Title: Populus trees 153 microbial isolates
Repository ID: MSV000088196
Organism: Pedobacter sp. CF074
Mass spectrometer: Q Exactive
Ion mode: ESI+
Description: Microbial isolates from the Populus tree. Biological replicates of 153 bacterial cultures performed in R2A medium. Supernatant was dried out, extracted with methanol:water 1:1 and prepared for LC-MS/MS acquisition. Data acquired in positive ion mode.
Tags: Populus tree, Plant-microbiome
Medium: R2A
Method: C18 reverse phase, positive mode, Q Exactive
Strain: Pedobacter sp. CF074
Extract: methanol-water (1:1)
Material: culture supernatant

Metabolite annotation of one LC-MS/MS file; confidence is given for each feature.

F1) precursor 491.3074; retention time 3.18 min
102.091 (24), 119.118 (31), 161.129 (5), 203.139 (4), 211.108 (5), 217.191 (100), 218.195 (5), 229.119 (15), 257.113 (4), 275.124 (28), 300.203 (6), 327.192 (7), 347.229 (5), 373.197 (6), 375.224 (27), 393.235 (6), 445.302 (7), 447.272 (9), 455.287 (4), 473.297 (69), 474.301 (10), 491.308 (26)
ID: C22H43N4O8+; most likely C22H42N4O8 as [M+H]+. No structure assigned. (p = 1.00).
Peaks: 102.091 = C5H12NO+; 119.118 = C5H15N2O+; 161.129 = C7H17N2O2+; 211.108 = C10H15N2O3+; 217.191 = C11H25N2O2+; 229.119 = C10H17N2O4+; 257.113 = C11H17N2O5+; 275.124 = C11H19N2O6+; 327.192 = C16H27N2O5+; 347.229 = C15H31N4O5+; 373.197 = C17H29N2O7+; 375.224 = C16H31N4O6+; 393.235 = C16H33N4O7+ (loss of C6H10O); 445.302 = C21H41N4O6+ (loss of CH2O2); 473.297 = C22H41N4O7+ (loss of H2O); 491.308 = C22H43N4O8+ precursor

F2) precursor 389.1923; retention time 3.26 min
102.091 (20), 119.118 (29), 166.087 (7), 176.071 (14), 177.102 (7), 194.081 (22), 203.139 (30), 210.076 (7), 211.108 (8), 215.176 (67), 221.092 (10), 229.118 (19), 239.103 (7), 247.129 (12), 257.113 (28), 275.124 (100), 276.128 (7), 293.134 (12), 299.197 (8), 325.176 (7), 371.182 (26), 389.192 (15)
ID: C17H29N2O8+; most likely C17H28N2O8 as [M+H]+. No structure assigned. (p = 0.96).
Peaks: 102.091 = C5H12NO+; 119.118 = C5H15N2O+; 166.087 = C9H12NO2+; 176.071 = C10H10NO2+; 177.102 = C10H13N2O+; 194.081 = C10H12NO3+; 203.139 = C9H19N2O3+; 210.076 = C10H12NO4+; 211.108 = C10H15N2O3+; 215.176 = C11H23N2O2+; 229.118 = C10H17N2O4+; 239.103 = C11H15N2O4+; 247.129 = C10H19N2O5+; 257.113 = C11H17N2O5+; 275.124 = C11H19N2O6+; 293.134 = C11H21N2O7+ (loss of C6H8O); 299.197 = C15H27N2O4+ (loss of C2H2O4); 325.176 = C16H25N2O5+ (loss of CH2O2 + H2O); 371.182 = C17H27N2O7+ (loss of H2O); 389.192 = C17H29N2O8+ precursor

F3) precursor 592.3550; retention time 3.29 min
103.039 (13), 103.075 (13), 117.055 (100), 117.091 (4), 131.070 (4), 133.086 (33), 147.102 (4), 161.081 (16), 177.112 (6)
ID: C25H54NO14+; most likely C25H50O14 as [M+NH4]+. No structure assigned. (p = 0.95).
Candidates for C25H50O14 [M+NH4]+, with the chance of each: 0.52 COC(=O)COCCOCCOCCOCCOCCOCCOCCOCCOCCOCCOCCO; 0.48 none of these
Peaks: 103.039 = C4H7O3+; 103.075 = C5H11O2+; 117.055 = C5H9O3+; 133.086 = C6H13O3+; 147.102 = C7H15O3+; 161.081 = C7H13O4+; 177.112 = C8H17O4+

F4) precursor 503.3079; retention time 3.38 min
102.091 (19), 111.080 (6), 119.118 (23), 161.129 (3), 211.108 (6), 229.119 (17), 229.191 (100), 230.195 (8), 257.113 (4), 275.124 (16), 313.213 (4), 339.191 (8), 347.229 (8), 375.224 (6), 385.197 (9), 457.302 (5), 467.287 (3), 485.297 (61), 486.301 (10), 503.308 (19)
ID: C23H43N4O8+; most likely C23H42N4O8 as [M+H]+. No structure assigned. (p = 1.00).
Peaks: 102.091 = C5H12NO+; 111.080 = C7H11O+; 119.118 = C5H15N2O+; 211.108 = C10H15N2O3+; 229.119 = C10H17N2O4+; 229.191 = C12H25N2O2+; 257.113 = C11H17N2O5+; 275.124 = C11H19N2O6+; 313.213 = C16H29N2O4+; 339.191 = C17H27N2O5+; 347.229 = C15H31N4O5+; 375.224 = C16H31N4O6+; 385.197 = C18H29N2O7+; 457.302 = C22H41N4O6+ (loss of CH2O2); 485.297 = C23H41N4O7+ (loss of H2O); 503.308 = C23H43N4O8+ precursor

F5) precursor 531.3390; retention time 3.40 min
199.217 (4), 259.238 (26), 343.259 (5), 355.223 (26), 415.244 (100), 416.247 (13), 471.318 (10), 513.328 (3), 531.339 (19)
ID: C25H47N4O8+; most likely C25H46N4O8 as [M+H]+. No structure assigned. Class: Fatty Acyls. (p = 0.94).
Peaks: 199.217 = C12H27N2+; 259.238 = C14H31N2O2+; 343.259 = C18H35N2O4+; 355.223 = C18H31N2O5+; 415.244 = C20H35N2O7+; 471.318 = C23H43N4O6+ (loss of C2H4O2); 531.339 = C25H47N4O8+ precursor

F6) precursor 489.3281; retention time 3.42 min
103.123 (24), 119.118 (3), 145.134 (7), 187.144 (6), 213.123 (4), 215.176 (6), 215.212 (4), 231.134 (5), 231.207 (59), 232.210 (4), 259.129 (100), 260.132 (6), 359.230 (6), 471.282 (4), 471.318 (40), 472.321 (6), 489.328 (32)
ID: C23H45N4O7+; most likely C23H44N4O7 as [M+H]+. No structure assigned. (p = 0.98).
Peaks: 103.123 = C5H15N2+; 145.134 = C7H17N2O+; 187.144 = C9H19N2O2+; 215.176 = C11H23N2O2+; 231.134 = C10H19N2O4+; 231.207 = C12H27N2O2+; 259.129 = C11H19N2O5+; 359.230 = C16H31N4O5+; 471.318 = C23H43N4O6+ (loss of H2O); 489.328 = C23H45N4O7+ precursor

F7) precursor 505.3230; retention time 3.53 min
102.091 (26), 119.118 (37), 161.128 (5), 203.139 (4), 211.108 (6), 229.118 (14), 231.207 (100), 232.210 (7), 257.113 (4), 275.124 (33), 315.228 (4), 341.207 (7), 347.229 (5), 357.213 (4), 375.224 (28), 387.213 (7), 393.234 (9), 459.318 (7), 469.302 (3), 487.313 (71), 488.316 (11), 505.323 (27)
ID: C23H45N4O8+; most likely C23H44N4O8 as [M+H]+. No structure assigned. Class: Fatty Acyls. (p = 1.00).
Peaks: 102.091 = C5H12NO+; 119.118 = C5H15N2O+; 161.128 = C7H17N2O2+; 203.139 = C9H19N2O3+; 211.108 = C10H15N2O3+; 229.118 = C10H17N2O4+; 231.207 = C12H27N2O2+; 275.124 = C11H19N2O6+; 341.207 = C17H29N2O5+; 347.229 = C15H31N4O5+; 375.224 = C16H31N4O6+; 387.213 = C18H31N2O7+; 393.234 = C16H33N4O7+; 459.318 = C22H43N4O6+ (loss of CH2O2); 487.313 = C23H43N4O7+ (loss of H2O); 505.323 = C23H45N4O8+ precursor

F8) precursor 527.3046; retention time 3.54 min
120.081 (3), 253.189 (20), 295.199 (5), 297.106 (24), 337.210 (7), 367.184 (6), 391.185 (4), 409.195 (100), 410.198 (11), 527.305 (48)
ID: C23H44N4NaO8+; most likely C23H44N4O8 as [M+Na]+. No structure assigned. This ion alone may not settle the call. (p = 0.93).
Peaks: 253.189 = C12H26N2NaO2+; 295.199 = C14H28N2NaO3+; 297.106 = C11H18N2NaO6+; 337.210 = C16H30N2NaO4+; 367.184 = C16H28N2NaO6+; 409.195 = C18H30N2NaO7+; 527.305 = C23H44N4NaO8+ precursor

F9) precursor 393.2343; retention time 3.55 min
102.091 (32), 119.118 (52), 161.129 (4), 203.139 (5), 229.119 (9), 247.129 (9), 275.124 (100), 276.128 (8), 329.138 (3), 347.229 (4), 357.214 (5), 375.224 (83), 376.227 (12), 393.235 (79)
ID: Level 4: C16H32N4O7 | [M+H]+.
Peaks: 102.091 = C5H12NO+; 119.118 = C5H15N2O+; 203.139 = C9H19N2O3+; 229.119 = C10H17N2O4+; 247.129 = C10H19N2O5+; 275.124 = C11H19N2O6+; 347.229 = C15H31N4O5+ (loss of CH2O2); 357.214 = C16H29N4O5+ (loss of 2 H2O); 375.224 = C16H31N4O6+ (loss of H2O); 393.235 = C16H33N4O7+ precursor

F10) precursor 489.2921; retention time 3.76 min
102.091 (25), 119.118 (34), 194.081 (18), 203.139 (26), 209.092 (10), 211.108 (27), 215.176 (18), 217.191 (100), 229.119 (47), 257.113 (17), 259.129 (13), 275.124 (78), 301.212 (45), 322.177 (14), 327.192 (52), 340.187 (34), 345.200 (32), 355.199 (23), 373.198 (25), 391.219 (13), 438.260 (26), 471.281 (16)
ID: C22H41N4O8+; most likely C22H40N4O8 as [M+H]+. No structure assigned. Class: Fatty Acyls. (p = 0.99).
Peaks: 102.091 = C5H12NO+; 119.118 = C5H15N2O+; 194.081 = C10H12NO3+; 203.139 = C9H19N2O3+; 209.092 = C10H13N2O3+; 211.108 = C10H15N2O3+; 215.176 = C11H23N2O2+; 217.191 = C11H25N2O2+; 229.119 = C10H17N2O4+; 257.113 = C11H17N2O5+; 259.129 = C11H19N2O5+; 275.124 = C11H19N2O6+; 301.212 = C15H29N2O4+; 322.177 = C18H26O5+•; 327.192 = C16H27N2O5+; 340.187 = C16H26N3O5+; 355.199 = C18H29NO6+•; 373.198 = C17H29N2O7+; 391.219 = C16H31N4O7+ (loss of C6H10O); 471.281 = C22H39N4O7+ (loss of H2O)

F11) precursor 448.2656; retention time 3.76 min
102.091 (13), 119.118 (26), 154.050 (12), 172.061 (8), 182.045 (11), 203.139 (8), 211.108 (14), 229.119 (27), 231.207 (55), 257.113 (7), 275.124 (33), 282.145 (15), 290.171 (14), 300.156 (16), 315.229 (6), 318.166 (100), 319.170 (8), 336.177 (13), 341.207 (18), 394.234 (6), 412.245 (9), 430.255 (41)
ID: C20H38N3O8+; most likely C20H37N3O8 as [M+H]+. No structure assigned. (p = 0.99).
Peaks: 102.091 = C5H12NO+; 119.118 = C5H15N2O+; 154.050 = C7H8NO3+; 172.061 = C7H10NO4+; 182.045 = C8H8NO4+; 203.139 = C9H19N2O3+; 211.108 = C10H15N2O3+; 229.119 = C10H17N2O4+; 231.207 = C12H27N2O2+; 257.113 = C11H17N2O5+; 275.124 = C11H19N2O6+; 290.171 = C12H24N3O5+; 300.156 = C13H22N3O5+; 315.229 = C16H31N2O4+; 318.166 = C13H24N3O6+; 336.177 = C13H26N3O7+; 341.207 = C17H29N2O5+; 394.234 = C20H32N3O5+ (loss of 3 H2O); 412.245 = C20H34N3O6+ (loss of 2 H2O); 430.255 = C20H36N3O7+ (loss of H2O)

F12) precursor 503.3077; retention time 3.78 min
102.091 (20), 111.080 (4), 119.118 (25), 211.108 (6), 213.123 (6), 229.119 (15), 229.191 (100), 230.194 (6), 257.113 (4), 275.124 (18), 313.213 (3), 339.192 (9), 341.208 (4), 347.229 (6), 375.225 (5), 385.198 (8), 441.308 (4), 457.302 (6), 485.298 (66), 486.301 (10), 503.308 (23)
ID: C23H43N4O8+; most likely C23H42N4O8 as [M+H]+. No structure assigned. Class: Fatty Acyls. (p = 1.00).
Peaks: 102.091 = C5H12NO+; 119.118 = C5H15N2O+; 211.108 = C10H15N2O3+; 213.123 = C10H17N2O3+; 229.119 = C10H17N2O4+; 229.191 = C12H25N2O2+; 257.113 = C11H17N2O5+; 275.124 = C11H19N2O6+; 339.192 = C17H27N2O5+; 341.208 = C17H29N2O5+; 347.229 = C15H31N4O5+; 375.225 = C16H31N4O6+; 385.198 = C18H29N2O7+; 441.308 = C22H41N4O5+ (loss of CH2O3); 457.302 = C22H41N4O6+ (loss of CH2O2); 485.298 = C23H41N4O7+ (loss of H2O); 503.308 = C23H43N4O8+ precursor
